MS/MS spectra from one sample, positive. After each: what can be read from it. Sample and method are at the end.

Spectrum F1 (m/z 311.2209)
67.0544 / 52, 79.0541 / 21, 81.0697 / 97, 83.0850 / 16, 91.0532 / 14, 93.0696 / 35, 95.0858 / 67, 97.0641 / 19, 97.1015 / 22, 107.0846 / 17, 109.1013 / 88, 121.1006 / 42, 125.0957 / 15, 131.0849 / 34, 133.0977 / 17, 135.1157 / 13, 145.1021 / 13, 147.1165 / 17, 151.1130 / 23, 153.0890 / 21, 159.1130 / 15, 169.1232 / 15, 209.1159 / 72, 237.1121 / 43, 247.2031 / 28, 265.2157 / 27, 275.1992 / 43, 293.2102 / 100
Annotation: The ion is C18H31O4+.
Peak formulas, by exact mass: 67.0544 C5H7+; 79.0541 C6H7+; 81.0697 C6H9+; 83.0850 C6H11+; 91.0532 C7H7+; 93.0696 C7H9+; 95.0858 C7H11+; 97.0641 C6H9O+; 97.1015 C7H13+; 107.0846 C8H11+; 109.1013 C8H13+; 121.1006 C9H13+; 125.0957 C8H13O+; 131.0849 C10H11+; 135.1157 C10H15+; 147.1165 C11H15+; 209.1159 C12H17O3+; 265.2157 C17H29O2+ (CH2O2 lost); 275.1992 C18H27O2+ (2 H2O lost); 293.2102 C18H29O3+ (H2O lost)

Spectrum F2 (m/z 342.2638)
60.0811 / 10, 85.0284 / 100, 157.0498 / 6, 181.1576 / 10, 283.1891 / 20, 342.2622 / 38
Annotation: CAR 12:1, C19H35NO4, [M+H]+; acylcarnitine by its class-specific fragments.
Peak formulas, by exact mass: 60.0811 C3H10N+; 85.0284 C4H5O2+; 157.0498 C7H9O4+; 181.1576 C12H21O+; 283.1891 C16H27O4+ (C3H9N lost); 342.2622 C19H36NO4+ (precursor)

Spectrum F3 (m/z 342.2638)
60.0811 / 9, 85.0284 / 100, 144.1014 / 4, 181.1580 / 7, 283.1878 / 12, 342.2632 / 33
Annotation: Level 3: CAR 12:1 | C19H35NO4 | [M+H]+.
Peak formulas, by exact mass: 60.0811 C3H10N+; 85.0284 C4H5O2+; 144.1014 C7H14NO2+; 181.1580 C12H21O+; 342.2632 C19H36NO4+ (precursor)

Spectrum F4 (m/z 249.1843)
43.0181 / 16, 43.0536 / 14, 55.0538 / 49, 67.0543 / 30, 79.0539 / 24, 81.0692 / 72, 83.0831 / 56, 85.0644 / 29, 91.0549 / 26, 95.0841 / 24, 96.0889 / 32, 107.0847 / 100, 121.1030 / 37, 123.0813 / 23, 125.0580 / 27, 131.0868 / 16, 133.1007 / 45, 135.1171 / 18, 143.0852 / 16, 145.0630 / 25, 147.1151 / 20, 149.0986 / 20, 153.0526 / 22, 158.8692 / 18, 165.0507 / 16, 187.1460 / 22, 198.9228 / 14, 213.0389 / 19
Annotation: The ion is C16H25O2+.
Peak formulas, by exact mass: 43.0181 C2H3O+; 43.0536 C3H7+; 55.0538 C4H7+; 67.0543 C5H7+; 79.0539 C6H7+; 81.0692 C6H9+; 85.0644 C5H9O+; 91.0549 C7H7+; 107.0847 C8H11+; 133.1007 C10H13+; 135.1171 C10H15+

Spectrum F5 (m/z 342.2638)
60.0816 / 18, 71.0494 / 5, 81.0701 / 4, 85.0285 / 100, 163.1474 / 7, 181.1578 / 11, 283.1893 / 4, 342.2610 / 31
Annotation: [M+H]+ of CAR 12:1, C19H35NO4 (rule-based lipid annotation).
Peak formulas, by exact mass: 60.0816 C3H10N+; 71.0494 C4H7O+; 81.0701 C6H9+; 85.0285 C4H5O2+; 163.1474 C12H19+; 181.1578 C12H21O+; 283.1893 C16H27O4+ (C3H9N lost); 342.2610 C19H36NO4+ (precursor)

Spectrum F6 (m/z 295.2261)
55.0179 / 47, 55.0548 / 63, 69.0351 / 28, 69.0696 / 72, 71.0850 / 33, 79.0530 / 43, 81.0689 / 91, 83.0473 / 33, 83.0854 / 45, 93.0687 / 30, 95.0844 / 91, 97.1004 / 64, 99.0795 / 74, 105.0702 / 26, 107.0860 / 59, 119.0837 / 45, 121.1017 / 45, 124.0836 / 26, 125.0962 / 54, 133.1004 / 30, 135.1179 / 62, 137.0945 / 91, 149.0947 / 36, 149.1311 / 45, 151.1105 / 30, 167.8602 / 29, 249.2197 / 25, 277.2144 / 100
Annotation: The ion is C18H31O3+.
Peak formulas, by exact mass: 55.0179 C3H3O+; 55.0548 C4H7+; 69.0696 C5H9+; 71.0850 C5H11+; 81.0689 C6H9+; 83.0854 C6H11+; 93.0687 C7H9+; 95.0844 C7H11+; 97.1004 C7H13+; 99.0795 C6H11O+; 105.0702 C8H9+; 107.0860 C8H11+; 121.1017 C9H13+; 125.0962 C8H13O+; 133.1004 C10H13+; 149.0947 C10H13O+; 151.1105 C10H15O+; 249.2197 C17H29O+ (CH2O2 lost); 277.2144 C18H29O2+ (H2O lost)

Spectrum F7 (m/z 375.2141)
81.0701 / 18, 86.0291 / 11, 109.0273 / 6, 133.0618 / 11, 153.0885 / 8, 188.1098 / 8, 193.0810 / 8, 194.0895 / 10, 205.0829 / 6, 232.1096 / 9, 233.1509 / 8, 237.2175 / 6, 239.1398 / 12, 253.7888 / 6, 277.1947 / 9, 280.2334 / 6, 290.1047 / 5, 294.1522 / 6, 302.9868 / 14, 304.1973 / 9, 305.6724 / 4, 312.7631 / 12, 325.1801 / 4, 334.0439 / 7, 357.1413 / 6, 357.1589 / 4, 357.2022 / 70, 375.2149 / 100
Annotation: The ion is C20H32NaO5+.
Candidates for C20H32O5 [M+Na]+, with the chance of each: PGD2 (LMFA03010004), CCCCCC(O)C=CC1C(=O)CC(O)C1CC=CCCCC(=O)O, p=0.10; PGI2, CCCCCC(O)C=CC1C(O)CC2OC(=CCCCC(=O)O)CC21, p=0.07; 15-keto Prostaglandin E1, CCCCCC(=O)C=CC1C(O)CC(=O)C1CCCCCCC(=O)O, p=0.06; Prostaglandin H2, CCCCCC(O)C=CC1C2CC(OO2)C1CC=CCCCC(=O)O, p=0.04; other, p=0.73
Peak formulas, by exact mass: 81.0701 C6H9+; 109.0273 C6H5O2+; 133.0618 C7H10NaO+; 153.0885 C7H14NaO2+; 205.0829 C10H14NaO3+; 233.1509 C13H22NaO2+; 239.1398 C15H20NaO+; 357.2022 C20H30NaO4+ (H2O lost); 375.2149 C20H32NaO5+ (precursor)

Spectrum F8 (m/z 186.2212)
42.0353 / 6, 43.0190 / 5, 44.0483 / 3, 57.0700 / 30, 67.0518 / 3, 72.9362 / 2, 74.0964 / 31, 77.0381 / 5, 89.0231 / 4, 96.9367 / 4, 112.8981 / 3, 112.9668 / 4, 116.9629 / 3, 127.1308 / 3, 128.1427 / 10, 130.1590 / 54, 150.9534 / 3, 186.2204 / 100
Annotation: The ion is C12H28N+. Class: Organonitrogen compounds.
Peak formulas, by exact mass: 57.0700 C4H9+; 74.0964 C4H12N+; 128.1427 C8H18N+ (C4H10 lost); 130.1590 C8H20N+ (C4H8 lost); 186.2204 C12H28N+ (precursor)

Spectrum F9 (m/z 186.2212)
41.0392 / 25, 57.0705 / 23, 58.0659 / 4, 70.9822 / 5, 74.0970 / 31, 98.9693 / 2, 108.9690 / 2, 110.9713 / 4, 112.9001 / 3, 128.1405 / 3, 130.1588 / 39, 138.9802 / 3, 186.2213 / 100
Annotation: The ion is C12H28N+.
Peak formulas, by exact mass: 41.0392 C3H5+; 57.0705 C4H9+; 58.0659 C3H8N+; 74.0970 C4H12N+; 130.1588 C8H20N+ (C4H8 lost); 186.2213 C12H28N+ (precursor)

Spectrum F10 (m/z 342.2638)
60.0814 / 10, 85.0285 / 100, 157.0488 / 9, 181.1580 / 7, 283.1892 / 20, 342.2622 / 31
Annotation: CAR 12:1, C19H35NO4, [M+H]+; acylcarnitine by its class-specific fragments.
Peak formulas, by exact mass: 60.0814 C3H10N+; 85.0285 C4H5O2+; 157.0488 C7H9O4+; 181.1580 C12H21O+; 283.1892 C16H27O4+ (C3H9N lost); 342.2622 C19H36NO4+ (precursor)

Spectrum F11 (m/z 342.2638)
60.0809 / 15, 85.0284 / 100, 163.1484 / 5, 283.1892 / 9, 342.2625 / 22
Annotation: Level 3: CAR 12:1 | C19H35NO4 | [M+H]+.
Peak formulas, by exact mass: 60.0809 C3H10N+; 85.0284 C4H5O2+; 163.1484 C12H19+; 283.1892 C16H27O4+ (C3H9N lost); 342.2625 C19H36NO4+ (precursor)

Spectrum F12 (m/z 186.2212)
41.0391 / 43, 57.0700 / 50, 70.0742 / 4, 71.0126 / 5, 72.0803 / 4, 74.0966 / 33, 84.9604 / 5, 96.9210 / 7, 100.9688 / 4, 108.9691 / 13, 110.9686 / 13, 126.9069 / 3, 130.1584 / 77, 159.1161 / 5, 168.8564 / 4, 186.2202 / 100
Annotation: The ion is C12H28N+. Class: Organonitrogen compounds.
Peak formulas, by exact mass: 41.0391 C3H5+; 57.0700 C4H9+; 72.0803 C4H10N+; 74.0966 C4H12N+; 130.1584 C8H20N+ (C4H8 lost); 186.2202 C12H28N+ (precursor)

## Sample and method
Organism: Homo sapiens
Acquired on: 6545 Q-TOF LC/MS
Project: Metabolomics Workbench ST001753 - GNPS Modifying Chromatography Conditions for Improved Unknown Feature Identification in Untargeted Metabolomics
